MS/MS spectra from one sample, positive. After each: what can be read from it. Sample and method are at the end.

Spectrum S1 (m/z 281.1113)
190.0866/6 (C11H12NO2+ (loss of C2H5NO3))
182.0589/6 (C12H8NO+ (loss of CH9NO4))
166.0876/8
154.0634/7
146.0585/5
144.0824/4
136.0753/3
130.0645/10 (C9H8N+)
129.1023/5 (C6H13N2O+)
121.0834/12
120.0813/100 (C8H10N+)
119.0725/4
104.0572/5
103.0558/35
98.0243/4
93.0719/3
91.0565/9
84.0817/15 (C5H10N+)
ID: Ion C13H17N2O5+, likely [M+H]+ of C13H16N2O5; structure open. Class: Carboxylic acids and derivatives. It comes off at 128 s.
Ranked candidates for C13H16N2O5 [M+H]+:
H-phe-asp-oh, NC(Cc1ccccc1)C(=O)NC(CC(=O)O)C(=O)O, p=0.23
Asp-Phe, NC(CC(=O)O)C(=O)NC(Cc1ccccc1)C(=O)O, p=0.04
CC(NC(=O)NC(Cc1ccccc1)C(=O)O)C(=O)O (in silico), p=0.03
none of these, p=0.70

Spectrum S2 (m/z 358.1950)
246.1155/13
245.1118/100 (C10H17N2O5+)
227.1021/10 (C10H15N2O4+)
209.0938/6
208.1037/9
183.1489/9 (C10H19N2O+)
181.0997/11
180.1095/7
156.0759/7 (C6H10N3O2+)
155.0783/7
148.0591/7
136.0776/6
130.0869/6 (C6H12NO2+)
129.1029/12 (C6H13N2O+)
116.0716/6
110.0707/9 (C5H8N3+)
86.0963/9 (C5H12N+)
84.0810/6 (C5H10N+)
ID: Ion C16H28N3O6+, likely [M+H]+ of C16H27N3O6; structure open. It comes off at 148 s.
Ranked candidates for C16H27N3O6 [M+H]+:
Ile-Pro-Glu, CCC(C)C(N)C(=O)N1CCCC1C(=O)NC(CCC(=O)O)C(=O)O, p=0.12
Leu-Pro-Glu, CC(C)CC(N)C(=O)N1CCCC1C(=O)NC(CCC(=O)O)C(=O)O, p=0.04
none of these, p=0.84

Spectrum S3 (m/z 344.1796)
258.1453/15 (C11H20N3O4+ (loss of C4H6O2))
239.1366/12
229.1513/20
228.1318/17
213.0847/12
211.1418/12
196.0622/12 (C12H8N2O+•)
185.0916/26 (C8H13N2O3+)
183.1515/18
175.1157/20
136.0749/100 (C8H10NO+)
129.1027/35 (C6H13N2O+)
116.0694/11
112.0883/11
110.0728/18
91.0574/12
86.0984/15
84.0824/20
ID: Ion formula C15H26N3O6+; adduct and structure open. Another ion of the same compound would help confirm this. It comes off at 154 s.

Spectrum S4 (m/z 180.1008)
120.0807/28 (C8H10N+ (loss of C2H4O2))
104.0570/15
103.0545/100 (C8H7+ (loss of C2H7NO2))
102.0458/6
92.0590/4
91.0549/19 (C7H7+ (loss of C3H7NO2))
84.0823/5
77.0391/5 (C6H5+)
ID: Ion C10H14NO2+, likely [M+H]+ of C10H13NO2; structure open. It comes off at 156 s.
Ranked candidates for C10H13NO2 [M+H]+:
Methyl l-phenylalaninate, COC(=O)C(N)Cc1ccccc1, p=0.22
N-(2-hydroxy-2-phenylethyl)acetamide, CC(=O)NCC(O)c1ccccc1, p=0.03
none of these, p=0.75

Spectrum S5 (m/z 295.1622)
166.0863/9 (C9H12NO2+)
165.0562/4
147.0439/4 (C9H7O2+)
137.0811/4
136.0763/19 (C8H10NO+)
130.0846/4
129.1035/6
123.0440/9 (C7H7O2+)
121.0855/12
120.0807/100 (C8H10N+)
119.0507/9
112.0876/5
110.0717/12
107.0488/4
103.0541/5 (C8H7+)
91.0548/6 (C7H7+)
86.0979/6
84.0817/9
ID: Ion C15H23N2O4+, likely [M+H]+ of C15H22N2O4; structure open. Class: Carboxylic acids and derivatives. It comes off at 157 s.
Ranked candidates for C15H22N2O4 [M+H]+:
2-(6-aminohexanoylamino)-3-(4-hydroxyphenyl)propanoic acid, NCCCCCC(=O)NC(Cc1ccc(O)cc1)C(=O)O, p=0.14
H-Leu-Tyr-OH, CC(C)CC(N)C(=O)NC(Cc1ccc(O)cc1)C(=O)O, p=0.13
Ile-Tyr, CCC(C)C(N)C(=O)NC(Cc1ccc(O)cc1)C(=O)O, p=0.04
none of these, p=0.69

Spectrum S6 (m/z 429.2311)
330.1664/4 (C14H24N3O6+ (loss of C5H9NO))
295.1266/6
225.1225/4 (C11H17N2O3+)
216.1412/11
215.1382/100 (C10H19N2O3+)
213.0880/5 (C9H13N2O4+)
187.1073/16 (C8H15N2O3+)
185.0911/17 (C8H13N2O3+)
169.1328/6 (C9H17N2O+)
169.0967/7 (C8H13N2O2+)
143.1172/4 (C7H15N2O+)
142.0891/4
136.0746/4
129.1027/4 (C6H13N2O+)
116.0703/5 (C5H10NO2+)
110.0714/7 (C5H8N3+)
102.0565/4
86.0980/4
ID: Ion C19H33N4O7+, likely [M+H]+ of C19H32N4O7; structure open. Class: Polypeptides. It comes off at 160 s.
Ranked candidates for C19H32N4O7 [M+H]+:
CC(C)C(N)C(=O)NC(CC(=O)O)C(=O)N1CCCC1C(=O)NC(C(=O)O)C(C)C (in silico), p=0.16
none of these, p=0.84

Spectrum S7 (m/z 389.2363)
229.1531/7
219.1340/8 (C9H19N2O4+)
211.1425/6
201.1190/8
197.1250/5 (C5H17N4O4+)
183.1445/7
171.1135/18 (C8H15N2O2+)
156.0767/5 (C6H10N3O2+)
144.1195/12
143.1176/100 (C7H15N2O+)
130.0860/8 (C6H12NO2+)
129.1020/16 (C6H13N2O+)
120.0685/7
116.0724/6
110.0713/10 (C5H8N3+)
102.0558/5 (C4H8NO2+)
86.0980/18
84.0469/5
ID: Ion C17H33N4O6+, likely [M+H]+ of C17H32N4O6; structure open. It comes off at 162 s.

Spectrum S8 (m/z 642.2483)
642.2505/25 (C29H36N7O10+ precursor)
390.1214/4
275.0985/5
255.1365/5
254.1321/14
253.1273/100 (C10H21O7+)
247.1059/6
236.1216/7
235.1170/60 (C10H19O6+)
231.1010/5 (C14H15O3+)
213.0857/4
207.1231/10
185.0898/4
166.0585/5
156.0765/87 (C6H10N3O2+)
136.0780/4
129.1054/4
110.0725/15
ID: Ion C29H36N7O10+, likely [M+H]+ of C29H35N7O10; structure open. Class: Polypeptides. It comes off at 162 s.
Ranked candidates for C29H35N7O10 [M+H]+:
O=C(O)CC(NC(=O)C(Cc1ccc(O)cc1)NC(=O)C1CCC(=O)N1)C(=O)N1CCCC1C(=O)NC(Cc1cnc[nH]1)C(=O)O (in silico), p=0.22
none of these, p=0.78

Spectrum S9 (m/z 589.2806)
414.2333/12
397.2061/13
330.1439/12
329.1429/40
301.1471/13 (C7H21N6O7+)
261.1410/24
259.1072/17 (C14H15N2O3+)
258.1070/100
242.1466/15 (C6H20N5O5+)
215.1397/11 (C10H19N2O3+)
201.0855/42 (C6H11N5O3+•)
185.1252/13
173.0895/19
157.1318/20
148.0595/12 (C5H10NO4+)
129.0659/45 (C5H9N2O2+)
102.0554/17 (C4H8NO2+)
101.0716/14 (C4H9N2O+)
ID: Ion C24H41N6O11+, likely [M+H]+ of C24H40N6O11; structure open. Class: Carboxylic acids and derivatives. It comes off at 163 s.

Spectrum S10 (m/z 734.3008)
734.3022/100 (C29H48N7O13S+ precursor)
732.3871/9
651.2838/13
490.2323/8
470.2177/8
373.1696/21
362.1361/67
355.1577/25
245.1272/10
244.1277/69
227.1091/10
226.1177/58 (C10H16N3O3+)
215.1369/9
213.0866/21 (C9H13N2O4+)
136.0618/9 (C5H6N5+)
130.1042/9
129.1025/84 (C6H13N2O+)
84.0829/9
ID: Ion C29H48N7O13S+, likely [M+H]+ of C29H47N7O13S; structure open. It comes off at 165 s.

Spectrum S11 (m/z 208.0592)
165.1365/4
163.0571/17
162.0546/100 (C9H8NO2+ (loss of CH2O2))
148.0383/12 (C8H6NO2+ (loss of C2H4O2))
145.0484/15
144.0433/78 (C9H6NO+ (loss of CH2O2 + H2O))
135.0650/13
134.0609/85 (C8H8NO+ (loss of C2H2O3))
120.0860/4
118.0605/6
117.0532/8
116.0502/96 (C8H6N+ (loss of C2H4O4))
107.0505/9
106.0646/6 (C7H8N+)
105.0756/6
98.1011/4
92.0503/17 (C6H6N+)
89.0396/14
ID: Ion formula C10H10NO4+; adduct and structure open. Another ion of the same compound would help confirm this. It comes off at 172 s.

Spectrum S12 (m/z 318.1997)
188.0700/42
173.1271/14
170.0593/21 (C11H8NO+)
169.0733/10 (C8H11NO3+•)
159.1128/100 (C7H15N2O2+)
157.0690/10
146.0594/63 (C9H8NO+)
144.0801/17 (C10H10N+)
143.1171/17 (C7H15N2O+)
132.0811/11 (C9H10N+)
130.0861/13 (C6H12NO2+)
130.0647/28 (C9H8N+)
118.0648/23 (C8H8N+)
114.0928/45
110.0719/26 (C5H8N3+)
102.0547/11 (C4H8NO2+)
86.0974/33
84.0825/19
ID: Ion C14H28N3O5+, likely [M+H]+ of C14H27N3O5; structure open. It comes off at 173 s.

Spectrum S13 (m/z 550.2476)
318.1633/6 (C8H24N5O8+)
263.1024/15 (C13H15N2O4+)
236.1099/6
235.1066/53 (C12H15N2O3+)
227.1021/5 (C10H15N2O4+)
221.1159/5
207.1101/7
201.1199/5
199.1044/9 (C4H15N4O5+)
188.1089/8
187.1072/100 (C8H15N2O3+)
185.0928/7 (C8H13N2O3+)
181.0970/5 (C9H13N2O2+)
171.1123/11 (C8H15N2O2+)
155.0807/4 (C7H11N2O2+)
129.1024/12 (C6H13N2O+)
120.0807/13 (C8H10N+)
110.0726/5
ID: Ion C25H36N5O9+, likely [M+H]+ of C25H35N5O9; structure open. Class: Polypeptides. It comes off at 180 s.
Ranked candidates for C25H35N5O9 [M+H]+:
CC(NC(=O)C1CCCN1C(=O)C(NC(=O)C(Cc1ccccc1)NC(=O)C(N)CC(=O)O)C(C)O)C(=O)O (in silico), p=0.21
none of these, p=0.79

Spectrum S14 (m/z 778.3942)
778.3987/6 (C36H56N7O12+ precursor)
579.2853/30
578.2800/100
503.2489/21
411.2566/6
375.2102/8
375.1705/6
374.2054/23
368.1433/31
298.1741/12
293.1106/24
265.1191/8
212.1464/7
211.1424/52 (C9H17N5O+•)
201.1232/15 (C9H17N2O3+)
187.1069/6 (C8H15N2O3+)
183.1481/36
173.1266/11
ID: Ion C36H56N7O12+, likely [M+H]+ of C36H55N7O12; structure open. Class: Polypeptides. It comes off at 200 s.

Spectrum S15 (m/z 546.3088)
326.1686/36
308.1628/29 (C17H24O5+•)
243.1311/30 (C6H19N4O6+)
231.0966/13 (C9H15N2O5+)
229.1548/47 (C11H21N2O3+)
225.1220/23
216.1394/15
215.1375/100
203.1387/19 (C9H19N2O3+)
203.1011/16
202.0805/24
201.1227/14 (C9H17N2O3+)
197.1278/35 (C10H17N2O2+)
174.0930/14
173.0921/57 (C7H13N2O3+)
145.0967/53 (C6H13N2O2+)
102.0564/12
86.0973/13 (C5H12N+)
ID: Ion C24H44N5O9+, likely [M+H]+ of C24H43N5O9; structure open. It comes off at 204 s.

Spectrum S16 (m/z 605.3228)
391.1964/11 (C19H27N4O5+)
245.1282/15 (C14H17N2O2+)
244.1282/100 (C10H18N3O4+)
243.1341/4
229.1157/4
227.1048/7 (C11H11N6+)
226.1188/3
217.1331/4
215.1388/21 (C10H19N2O3+)
201.1214/5
188.1474/5
187.1435/28 (C9H19N2O2+)
185.1286/6 (C9H17N2O2+)
157.1322/7
147.0756/17 (C5H11N2O3+)
129.1048/3
120.0806/7 (C8H10N+)
110.0723/4
ID: Ion C29H45N6O8+, likely [M+H]+ of C29H44N6O8; structure open. Class: Polypeptides. It comes off at 206 s.

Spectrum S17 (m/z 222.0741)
163.0585/8
162.0544/100 (C9H8NO2+ (loss of C2H4O2))
148.0388/7 (C8H6NO2+ (loss of C3H6O2))
145.0481/6
144.0441/55 (C9H6NO+ (loss of C2H6O3))
135.0642/5
134.0605/48 (C8H8NO+ (loss of C3H4O3))
133.0531/6
117.0549/6
116.0495/53 (C8H6N+)
107.0513/6
92.0503/6 (C6H6N+)
89.0406/11
ID: Ion C11H12NO4+, likely [M+H]+ of C11H11NO4; structure open. Class: Indoles and derivatives. It comes off at 209 s.
Ranked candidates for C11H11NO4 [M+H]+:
3,5-dihydroxy-3-(2-oxopropyl)-1H-indol-2-one, CC(=O)CC1(O)C(=O)Nc2ccc(O)cc21, p=0.22
Methyl 5-hydroxyoxindole-3-acetate, COC(=O)CC1C(=O)Nc2ccc(O)cc21, p=0.16
(7-hydroxy-2-oxo-3,4-dihydro-1H-quinolin-3-yl) acetate, CC(=O)OC1Cc2ccc(O)cc2NC1=O, p=0.03
none of these, p=0.59

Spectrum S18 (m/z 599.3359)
510.2905/5 (C24H40N5O7+ (loss of C3H7NO2))
398.2103/5
397.2063/26 (C18H29N4O6+)
372.2306/10
371.2261/43
369.2134/5
326.1696/31
283.1846/7
282.1798/34
254.1846/10
229.1174/19 (C10H17N2O4+)
203.1371/27
201.1223/38 (C9H17N2O3+)
185.1292/11 (C9H17N2O2+)
170.0988/10
169.0971/100 (C8H13N2O2+)
157.1347/5
141.1018/29 (C7H13N2O+)
ID: Ion C27H47N6O9+, likely [M+H]+ of C27H46N6O9; structure open. Class: Polypeptides. It comes off at 211 s.

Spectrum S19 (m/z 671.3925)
460.2435/5
459.2437/18 (C20H35N4O8+)
359.2000/18
358.1962/100 (C16H28N3O6+)
340.1839/7
328.1510/7 (C14H22N3O6+)
314.2071/8 (C15H28N3O4+)
261.1435/10 (C11H21N2O5+)
244.1318/5
243.1338/15
228.1028/6
227.1014/40
215.1384/6 (C10H19N2O3+)
213.1590/21 (C11H21N2O2+)
201.1206/5
199.1081/25 (C9H15N2O3+)
197.1280/6 (C10H17N2O2+)
185.1640/16 (C10H21N2O+)
ID: Ion C31H55N6O10+, likely [M+H]+ of C31H54N6O10; structure open. It comes off at 225 s.

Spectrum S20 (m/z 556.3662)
556.3713/4 (C27H50N5O7+ precursor)
355.2303/4
342.2377/10 (C17H32N3O4+)
328.1814/3
316.2264/4
242.1504/4 (C11H20N3O3+)
230.1572/7
229.1542/100 (C11H21N2O3+)
227.1030/4
215.1374/34
211.1437/3
201.1237/8 (C9H17N2O3+)
200.1409/4
187.1436/13 (C9H19N2O2+)
187.1090/9
185.1284/5 (C9H17N2O2+)
173.1301/5
86.0975/5
ID: Ion C27H50N5O7+, likely [M+H]+ of C27H49N5O7; structure open. Class: Polypeptides. It comes off at 239 s.

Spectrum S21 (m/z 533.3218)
480.2754/34 (C26H42NO5S+ (loss of 2 H2O + NH3))
463.2640/26
462.2652/86 (C26H40NO4S+ (loss of H9NO3))
355.2625/38
338.2532/24
337.2516/100
319.2375/32 (C19H31N2O2+)
227.1401/16 (C11H19N2O3+)
213.1614/16
208.0632/32 (C7H14NO4S+)
199.1508/17 (C12H23S+)
177.1274/17
175.1482/13
175.1112/13
161.1322/21 (C12H17+)
159.1168/23 (C12H15+)
145.1017/12 (C11H13+)
126.0226/93 (C2H8NO3S+)
ID: C26H45NO7S, [M+NH4]+: Taurocholic acid or an isomer (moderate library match). CC12C(O)CC3C(C(O)CC4CC(O)CCC43C)C1CCC2C(C)CCC(=O)NCCS(=O)(=O)O. Compound class: Steroids and steroid derivatives. It comes off at 248 s.

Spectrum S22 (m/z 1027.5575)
1027.5581/4 (C52H87N2O14S2+ precursor)
516.2919/12
515.2846/25
514.2809/100
499.2904/4
498.2849/22
497.2749/23
496.2700/89
481.2780/15
480.2759/85
479.2654/5
478.2601/23
462.2642/15 (C29H36NO4+)
460.2506/8 (C26H38NO4S+)
ID: Tentative composition C52H87N2O14S2+. Another ion of the same compound would help confirm this. It comes off at 258 s.

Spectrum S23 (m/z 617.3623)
540.0067/8
376.2203/8
355.2319/48
337.2225/20
264.1388/18
263.1378/100 (C14H19N2O3+)
243.1528/13
242.1488/79 (C11H20N3O3+)
229.1548/7 (C11H21N2O3+)
225.1239/8 (C11H17N2O3+)
224.1414/21 (C13H20O3+•)
215.1545/15
214.1534/81
198.1276/8 (C14H16N+)
197.1279/27 (C10H17N2O2+)
196.1438/19 (C10H18N3O+)
183.1462/8
177.0517/7 (C6H5N6O+)
ID: Ion C31H49N6O7+, likely [M+H]+ of C31H48N6O7; structure open. Class: Polypeptides. It comes off at 261 s.

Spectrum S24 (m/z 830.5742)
429.2598/11 (C33H33+)
425.3087/20
424.3039/70 (C24H42NO5+)
408.2813/5
407.2770/14 (C24H39O5+)
391.2717/4
390.2713/24
389.2664/99 (C24H37O4+)
372.2586/11
371.2568/40 (C24H35O3+)
355.2544/4
354.2487/24
353.2457/100 (C24H33O2+)
336.2380/3
335.2360/16 (C24H31O+)
271.1651/5
245.1506/4
ID: Ion formula C48H80NO10+; adduct and structure open. Another ion of the same compound would help confirm this. It comes off at 306 s.

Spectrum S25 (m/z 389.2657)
353.2431/73
335.2336/85
235.1462/53
227.1417/55 (C16H19O+)
211.1460/57
209.1313/60 (C16H17+)
199.1457/69
197.1312/74 (C15H17+)
183.1178/91
171.1173/56 (C13H15+)
169.1012/65 (C13H13+)
159.1175/84 (C12H15+)
157.1014/82 (C12H13+)
147.1164/54 (C11H15+)
145.0994/93
143.0856/97 (C11H11+)
133.1012/100 (C10H13+)
119.0854/47 (C9H11+)
ID: Ion formula C24H37O4+; adduct and structure open. Class: Steroids and steroid derivatives. Possibly formed in the source. Co-elutes with S24, which gives this ion as a fragment: possibly formed in the source. It comes off at 307 s.

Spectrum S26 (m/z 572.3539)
519.3290/13
518.3263/32 (C33H44NO4+ (loss of 3 H2O))
338.2528/20
337.2520/76 (C24H33O+)
319.2386/44
295.2034/9
264.1229/14 (C14H18NO4+)
237.1649/9 (C18H21+)
227.1422/30 (C16H19O+)
225.1639/9 (C17H21+)
223.1468/11 (C17H19+)
213.1641/11 (C16H21+)
209.1310/24
183.0844/9
182.0807/100 (C9H12NO3+)
165.0547/18 (C9H9O3+)
147.1169/11 (C11H15+)
136.0744/39
ID: Neutral formula C33H49NO7 ([M+H]+); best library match Tyr-CA, SMILES CC(CCC(=O)NC(Cc1ccc(O)cc1)C(=O)O)C1CCC2C3C(O)CC4CC(O)CCC4(C)C3CC(O)C12C. It comes off at 312 s.

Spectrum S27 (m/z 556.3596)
503.3373/16 (C30H47O6+ (loss of C3H3N))
502.3290/45
338.2536/19
337.2509/82 (C24H33O+)
319.2445/45
295.2420/15 (C22H31+)
295.2042/12 (C21H27O+)
248.1295/21
227.1775/15
227.1428/28 (C16H19O+)
213.1612/23
211.1482/13 (C16H19+)
209.1310/38
199.1481/14 (C15H19+)
167.0909/17
166.0869/100 (C9H12NO2+)
159.1177/13
120.0810/43 (C8H10N+ phenylalanine immonium)
ID: C33H49NO6, seen as [M+H]+. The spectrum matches Phe-CA, CC(CCC(=O)NC(Cc1ccccc1)C(=O)O)C1CCC2C3C(O)CC4CC(O)CCC4(C)C3CC(O)C12C (MSI level 2). No standard was run, so an isomer is possible. It comes off at 344 s.

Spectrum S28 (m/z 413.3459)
413.3442/70 (C22H45N4O3+ precursor)
396.3214/24 (C22H42N3O3+ (loss of NH3))
355.3039/13
354.2954/36
353.3178/7 (C21H41N2O2+ (loss of CH4N2O))
256.2682/12
176.1194/21
175.1185/100 (C6H15N4O2+)
159.0983/7
158.0916/62 (C6H12N3O2+)
130.0959/17
116.0708/59 (C5H10NO2+)
115.0886/11
114.1024/17 (C5H12N3+)
113.0896/7
112.0890/27
109.1016/7 (C8H13+)
97.0766/10 (C5H9N2+)
ID: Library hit: C16:0 N-Acyl Arginine; C22H44N4O3; [M+H]+; CCCCCCCCCCCCCCCC(=O)NC(CCCN=C(N)N)C(=O)O. Branching and double-bond position are not determined by this spectrum. It comes off at 392 s.

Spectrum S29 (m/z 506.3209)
365.3058/7 (C23H41O3+)
337.2718/36 (C21H37O3+)
184.0724/100 (C5H15NO4P+)
173.0211/5 (C3H10O6P+)
155.0082/8
125.0005/18 (C2H6O4P+)
109.1025/4
104.1076/63 (C5H14NO+)
98.9853/6
95.0864/5 (C7H11+)
86.0978/8
ID: Ion formula C25H49NO7P+; adduct and structure open. Class: Glycerophospholipids. It comes off at 413 s.

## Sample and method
Source: Mus musculus
Acquired on: maXis 4G
Study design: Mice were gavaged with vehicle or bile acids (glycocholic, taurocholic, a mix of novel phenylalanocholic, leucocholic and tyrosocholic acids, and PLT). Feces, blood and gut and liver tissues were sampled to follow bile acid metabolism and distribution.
Run details: treatment: vehicle; material: jejunum; extract: methanol-water (7:3)
Dataset: Bile acids gavage experiment
Keywords: bile acids, mice
